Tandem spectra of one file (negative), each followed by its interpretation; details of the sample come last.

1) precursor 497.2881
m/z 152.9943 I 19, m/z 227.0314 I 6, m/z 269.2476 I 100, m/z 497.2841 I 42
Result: Unassigned. Retention 5.5 min. CE 30.

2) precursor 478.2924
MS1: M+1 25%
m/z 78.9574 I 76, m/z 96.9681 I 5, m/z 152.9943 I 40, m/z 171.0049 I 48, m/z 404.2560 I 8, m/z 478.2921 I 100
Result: The ion is C23H45NO7P-. Class: Glycerophospholipids. Confidence 0.99. Retention 5.6 min. CE 30.
Peak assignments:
  78.9574 O3P-
  96.9681 H2O4P-
  152.9943 C3H6O5P-
  171.0049 C3H8O6P-
  404.2560 C20H39NO5P- loss of C3H6O2
  478.2921 precursor

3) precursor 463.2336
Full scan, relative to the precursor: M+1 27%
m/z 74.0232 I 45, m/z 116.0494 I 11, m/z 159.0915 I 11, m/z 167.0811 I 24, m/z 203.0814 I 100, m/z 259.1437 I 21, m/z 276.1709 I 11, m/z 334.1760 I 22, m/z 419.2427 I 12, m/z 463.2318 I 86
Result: The ion is C26H31N4O4-. Confidence 0.99. Retention 5.6 min. CE 30.
Peak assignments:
  74.0232 C2H4NO2-
  116.0494 C8H6N-
  159.0915 C10H11N2-
  167.0811 C8H11N2O2-
  203.0814 C11H11N2O2-
  259.1437 C15H19N2O2-
  419.2427 C25H31N4O2- loss of CO2
  463.2318 precursor

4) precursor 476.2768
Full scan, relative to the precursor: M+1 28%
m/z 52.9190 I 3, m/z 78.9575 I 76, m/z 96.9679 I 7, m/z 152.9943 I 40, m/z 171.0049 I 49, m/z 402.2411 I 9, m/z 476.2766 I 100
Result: The ion is C23H43NO7P-. Class: Glycerophospholipids. Confidence 0.97. Retention 5.6 min. CE 30.
Peak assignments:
  78.9575 O3P-
  96.9679 H2O4P-
  152.9943 C3H6O5P-
  171.0049 C3H8O6P-
  476.2766 precursor

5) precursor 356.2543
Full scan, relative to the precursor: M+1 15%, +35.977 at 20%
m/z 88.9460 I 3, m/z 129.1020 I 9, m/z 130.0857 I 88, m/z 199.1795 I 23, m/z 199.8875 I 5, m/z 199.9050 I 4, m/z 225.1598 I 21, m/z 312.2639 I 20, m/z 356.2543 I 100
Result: The ion is C18H34N3O4-. Confidence 1.00. Retention 5.6 min. CE 30.
Peak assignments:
  129.1020 C6H13N2O-
  130.0857 C6H12NO2-
  199.1795 C11H23N2O-
  225.1598 C12H21N2O2-
  312.2639 C17H34N3O2- loss of CO2
  356.2543 precursor

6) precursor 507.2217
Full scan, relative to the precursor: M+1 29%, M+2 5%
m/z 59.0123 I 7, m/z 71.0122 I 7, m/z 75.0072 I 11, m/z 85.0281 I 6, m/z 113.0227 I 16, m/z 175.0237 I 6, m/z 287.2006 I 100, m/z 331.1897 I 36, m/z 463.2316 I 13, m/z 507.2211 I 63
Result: C26H35O10-; most likely C26H36O10 as [M-H]-. No structure assigned. Confidence 0.98. Retention 5.6 min. CE 30.
Peak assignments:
  59.0123 C2H3O2-
  71.0122 C3H3O2-
  75.0072 C2H3O3-
  85.0281 C4H5O2-
  113.0227 C5H5O3-
  175.0237 C6H7O6-
  287.2006 C19H27O2-
  331.1897 C20H27O4-
  463.2316 C25H35O8- loss of CO2
  507.2211 precursor

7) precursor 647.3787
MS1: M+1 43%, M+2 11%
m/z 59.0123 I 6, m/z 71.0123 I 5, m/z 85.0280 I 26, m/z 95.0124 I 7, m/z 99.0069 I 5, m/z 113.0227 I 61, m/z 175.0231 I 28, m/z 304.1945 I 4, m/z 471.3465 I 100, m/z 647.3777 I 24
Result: The ion is C36H55O10-. Confidence 1.00. Retention 5.7 min. CE 30.
Peak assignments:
  59.0123 C2H3O2-
  71.0123 C3H3O2-
  85.0280 C4H5O2-
  95.0124 C5H3O2-
  99.0069 C4H3O3-
  113.0227 C5H5O3-
  175.0231 C6H7O6-
  471.3465 C30H47O4-
  647.3777 precursor

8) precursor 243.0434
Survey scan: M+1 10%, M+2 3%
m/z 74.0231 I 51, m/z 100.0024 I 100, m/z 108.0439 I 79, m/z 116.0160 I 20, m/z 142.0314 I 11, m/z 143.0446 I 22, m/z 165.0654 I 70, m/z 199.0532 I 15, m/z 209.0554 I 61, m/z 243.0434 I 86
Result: C9H11N2O4S-; most likely C9H12N2O4S as [M-H]-. No structure assigned. Class: Carboxylic acids and derivatives. Confidence 0.72. Retention 5.7 min. CE 30.
Peak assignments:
  74.0231 C2H4NO2-
  100.0024 C3H2NO3-
  108.0439 C6H6NO-
  116.0160 C4H6NOS-
  142.0314 C6H8NOS-
  143.0446 C5H7N2O3- loss of C4H4OS
  165.0654 C8H9N2O2- loss of CH2O2S
  199.0532 C8H11N2O2S- loss of CO2
  209.0554 C9H9N2O4- loss of H2S
  243.0434 precursor
Candidates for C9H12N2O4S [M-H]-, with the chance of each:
  O=C(O)CNC(=O)C1CSC2CCC(=O)N21 (in silico), p=0.20
  something else, p=0.80

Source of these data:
Source: Homo sapiens
MS platform: Thermo Q Exactive Plus Orbitrap
Method: HILIC, negative mode
Material: jejunum lumen supernatant
Time: time point 11
Sample: factor: Time point 11
Data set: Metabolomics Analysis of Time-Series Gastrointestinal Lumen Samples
